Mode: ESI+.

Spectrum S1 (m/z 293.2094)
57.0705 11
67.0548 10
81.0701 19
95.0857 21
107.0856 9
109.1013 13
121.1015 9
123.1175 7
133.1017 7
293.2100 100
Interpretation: Fragment formulas: 95.0857 C7H11+, 81.0701 C6H9+. Formula only (level 4): C16H30O3, [M+Na]+. Retention time: 424 s.

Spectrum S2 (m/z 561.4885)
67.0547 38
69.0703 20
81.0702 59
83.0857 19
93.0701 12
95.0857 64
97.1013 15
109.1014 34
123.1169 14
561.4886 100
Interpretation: Fragments: 109.1014 C8H13+, 95.0857 C7H11+, 81.0702 C6H9+, 67.0547 C5H7+. The ion is C36H65O4+. Retention time: 474 s.

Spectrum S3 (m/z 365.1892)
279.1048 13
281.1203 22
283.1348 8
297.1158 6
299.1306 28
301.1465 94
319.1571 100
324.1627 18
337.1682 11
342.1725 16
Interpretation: No annotation. Retention time: 448 s.

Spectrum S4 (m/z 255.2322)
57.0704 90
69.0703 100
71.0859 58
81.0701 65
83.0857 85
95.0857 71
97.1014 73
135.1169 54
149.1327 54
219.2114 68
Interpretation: Fragment formulas: 69.0703 C5H9+, 57.0704 C4H9+. The ion is C16H31O2+. Likely class: Fatty Acyls. Retention time: 459 s.

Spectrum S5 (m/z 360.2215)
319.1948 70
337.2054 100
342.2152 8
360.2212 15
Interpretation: Not annotated. Retention time: 470 s.

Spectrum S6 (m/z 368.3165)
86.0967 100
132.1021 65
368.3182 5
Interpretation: Peaks explained: 132.1021 C6H14NO2+, 86.0967 C5H12N+. Lipid FA 16:1 amide of leucine (C22H41NO3, [M+H]+); chains and positions are not fixed. Retention time: 459 s.

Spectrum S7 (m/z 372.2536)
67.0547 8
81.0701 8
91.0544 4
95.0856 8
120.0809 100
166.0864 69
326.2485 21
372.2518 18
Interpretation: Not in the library, but it fragments like FA 12:2 amide of phenylalanine offset by +28.0313 = +C2H4. Likely C23H33NO3, observed as [M+H]+. Suggests C2H4 more (chain two carbons longer, or two methyls). Retention time: 422 s.

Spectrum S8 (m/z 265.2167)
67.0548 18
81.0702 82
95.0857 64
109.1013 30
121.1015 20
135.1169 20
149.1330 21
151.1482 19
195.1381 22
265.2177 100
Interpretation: Peaks explained: 109.1013 C8H13+, 95.0857 C7H11+, 81.0702 C6H9+. The ion is C17H29O2+. Retention time: 440 s.

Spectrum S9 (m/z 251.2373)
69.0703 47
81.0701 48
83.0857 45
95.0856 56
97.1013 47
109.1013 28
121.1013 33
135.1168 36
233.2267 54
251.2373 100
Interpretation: Fragment formulas: 233.2267 C17H29+, 95.0856 C7H11+. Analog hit: FA 18:1 | [M+H-H2O]+ | delta -14.0157 | -CH2. That gives C17H31O+. Retention time: 477 s.

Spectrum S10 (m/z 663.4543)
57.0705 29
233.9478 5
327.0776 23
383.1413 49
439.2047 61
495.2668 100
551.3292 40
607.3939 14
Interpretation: Not annotated. Retention time: 621 s.

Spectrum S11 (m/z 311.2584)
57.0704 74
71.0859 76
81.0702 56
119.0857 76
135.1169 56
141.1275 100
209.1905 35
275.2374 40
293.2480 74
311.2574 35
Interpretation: Assigned ions: 293.2480 C19H33O2+, 141.1275 C9H17O+, 135.1169 C10H15+, 119.0857 C9H11+, 71.0859 C5H11+, 57.0704 C4H9+. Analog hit: 8-hydroxy-8-(3-octyloxiran-2-yl)octanoic acid | CCCCCCCCC1OC1C(O)CCCCCCC(=O)O | [M+H-H2O]+ | delta +14.0157 | +CH2. That gives C19H35O3+. The link is tentative. Retention time: 428 s.

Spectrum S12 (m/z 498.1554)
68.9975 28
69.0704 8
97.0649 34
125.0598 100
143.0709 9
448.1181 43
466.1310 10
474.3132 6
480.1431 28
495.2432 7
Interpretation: Fragments: 448.1181 C28H18NO5+, 125.0598 C7H9O2+. Tentative composition C29H24NO7+. Retention time: 458 s.

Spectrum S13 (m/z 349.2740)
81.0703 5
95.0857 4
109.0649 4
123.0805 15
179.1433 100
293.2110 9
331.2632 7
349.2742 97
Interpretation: Main product ions: 331.2632 C22H35O2+, 293.2110 C18H29O3+, 179.1433 C12H19O+, 123.0805 C8H11O+. C22H37O3+; most likely C22H36O3 as [M+H]+. No structure assigned. Retention time: 471 s.
Possible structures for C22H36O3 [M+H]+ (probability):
12,15-Epoxy-13,14-dimethyleicosa-10,12,14-trienoic acid, CCCCCc1oc(C=CCCCCCCCCC(=O)O)c(C)c1C 20%
none of these 80%

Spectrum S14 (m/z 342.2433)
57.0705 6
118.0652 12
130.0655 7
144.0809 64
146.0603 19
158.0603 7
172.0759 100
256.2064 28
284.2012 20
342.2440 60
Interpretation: Peaks explained: 284.2012 C19H26NO+, 256.2064 C18H26N+, 172.0759 C11H10NO+, 146.0603 C9H8NO+, 144.0809 C10H10N+, 118.0652 C8H8N+. The ion is C22H32NO2+. Retention time: 438 s.

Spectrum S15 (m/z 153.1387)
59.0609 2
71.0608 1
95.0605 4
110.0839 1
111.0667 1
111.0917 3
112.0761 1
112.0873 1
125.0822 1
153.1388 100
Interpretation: Fragments: 111.0917 C6H11N2+, 95.0605 C5H7N2+, 71.0608 C3H7N2+, 59.0609 C2H7N2+. The ion is C9H17N2+. Retention time: 710 s.

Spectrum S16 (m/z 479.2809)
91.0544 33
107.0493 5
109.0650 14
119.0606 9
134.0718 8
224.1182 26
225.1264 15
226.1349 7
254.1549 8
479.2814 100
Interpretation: Main product ions: 224.1182 C14H14N3+, 109.0650 C7H9O+, 91.0544 C7H7+. The ion is C31H35N4O+. Retention time: 554 s.

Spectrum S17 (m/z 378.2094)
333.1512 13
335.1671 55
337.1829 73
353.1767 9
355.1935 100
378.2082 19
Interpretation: Unassigned. Retention time: 496 s.

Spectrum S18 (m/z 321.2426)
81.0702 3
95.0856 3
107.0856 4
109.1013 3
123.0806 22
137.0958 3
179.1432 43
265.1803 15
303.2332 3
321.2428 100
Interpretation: The ion is C20H33O3+. Retention time: 566 s.

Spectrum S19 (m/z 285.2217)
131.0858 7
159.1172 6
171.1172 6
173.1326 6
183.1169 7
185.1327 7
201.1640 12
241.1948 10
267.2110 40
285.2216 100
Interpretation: Main product ions: 267.2110 C20H27+, 241.1948 C18H25+, 201.1640 C15H21+. The ion is C20H29O+. Likely class: Fatty Acyls. Retention time: 443 s.

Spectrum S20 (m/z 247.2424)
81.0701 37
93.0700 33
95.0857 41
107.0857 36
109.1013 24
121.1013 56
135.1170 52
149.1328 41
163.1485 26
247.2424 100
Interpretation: Fragments: 135.1170 C10H15+, 121.1013 C9H13+. The ion is C18H31+. Retention time: 495 s.

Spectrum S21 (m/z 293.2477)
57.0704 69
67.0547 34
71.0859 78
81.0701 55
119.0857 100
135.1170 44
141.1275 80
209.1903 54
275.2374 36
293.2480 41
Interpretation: Main product ions: 141.1275 C9H17O+, 119.0857 C9H11+, 71.0859 C5H11+, 57.0704 C4H9+. The ion is C19H33O2+. Retention time: 427 s.

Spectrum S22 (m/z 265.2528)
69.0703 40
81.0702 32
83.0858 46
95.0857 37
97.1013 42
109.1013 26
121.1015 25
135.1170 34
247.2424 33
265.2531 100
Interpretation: Assigned ions: 247.2424 C18H31+, 135.1170 C10H15+, 97.1013 C7H13+, 95.0857 C7H11+, 83.0858 C6H11+, 69.0703 C5H9+. The ion is C18H33O+. Likely class: Fatty Acyls. Retention time: 464 s.

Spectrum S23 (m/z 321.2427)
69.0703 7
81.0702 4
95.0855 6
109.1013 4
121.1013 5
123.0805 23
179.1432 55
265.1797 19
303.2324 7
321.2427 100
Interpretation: Main product ions: 265.1797 C16H25O3+, 179.1432 C12H19O+, 123.0805 C8H11O+. C20H33O3+; most likely C20H32O3 as [M+H]+. No structure assigned. Retention time: 546 s.

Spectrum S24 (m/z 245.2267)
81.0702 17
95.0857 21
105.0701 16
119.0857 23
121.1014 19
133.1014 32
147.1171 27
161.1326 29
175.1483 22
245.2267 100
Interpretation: Main product ions: 161.1326 C12H17+, 147.1171 C11H15+, 133.1014 C10H13+. Formula only (level 4): ion C18H29+; adduct uncertain. Retention time: 468 s.

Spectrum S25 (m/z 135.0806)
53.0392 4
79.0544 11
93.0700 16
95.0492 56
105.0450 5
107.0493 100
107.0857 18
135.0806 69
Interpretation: Peaks explained: 107.0857 C8H11+, 107.0493 C7H7O+, 95.0492 C6H7O+, 93.0700 C7H9+, 79.0544 C6H7+, 53.0392 C4H5+. The ion is C9H11O+. Likely class: Phenol ethers. Retention time: 441 s.

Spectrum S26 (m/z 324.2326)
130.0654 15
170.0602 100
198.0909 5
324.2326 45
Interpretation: Fragment formulas: 170.0602 C11H8NO+, 130.0654 C9H8N+. The ion is C22H30NO+. Retention time: 454 s.

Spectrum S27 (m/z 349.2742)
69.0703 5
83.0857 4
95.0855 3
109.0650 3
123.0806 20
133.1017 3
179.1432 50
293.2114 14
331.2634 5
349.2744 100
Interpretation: The ion is C22H37O3+. Retention time: 570 s.

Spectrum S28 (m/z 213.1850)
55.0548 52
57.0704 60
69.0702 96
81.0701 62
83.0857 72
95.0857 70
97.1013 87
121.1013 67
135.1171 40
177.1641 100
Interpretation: Peaks explained: 177.1641 C13H21+, 97.1013 C7H13+, 95.0857 C7H11+, 83.0857 C6H11+, 81.0701 C6H9+, 69.0702 C5H9+. The ion is C13H25O2+. Retention time: 498 s.
Possible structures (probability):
13-Hydroxytridecanoic acid, O=C(O)CCCCCCCCCCCCO as [M+H-H2O]+ 4%
delta-Tridecalactone, CCCCCCCCC1CCCC(=O)O1 as [M+H]+ 4%
8-hydroxytridecanoic acid, CCCCCC(O)CCCCCCC(=O)O as [M+H-H2O]+ 3%
none of these 89%

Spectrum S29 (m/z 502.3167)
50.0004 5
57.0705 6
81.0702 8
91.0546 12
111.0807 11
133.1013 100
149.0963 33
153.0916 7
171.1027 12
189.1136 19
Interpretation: C29H40O6, [M+NH4]+: CCCc1ccc(C2OC(C(O)CO)C3OC(c4ccc(CCC)cc4)OC(CCC)C3O2)cc1 or an isomer (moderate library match). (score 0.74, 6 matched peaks). Retention time: 443 s.

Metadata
Source given for the study: Bacteria
Mass spectrometer: Q Exactive
Strain: JB182
Data set: Cheese culture extracts 20190516
Keywords: cheese, bacteria, siderophore
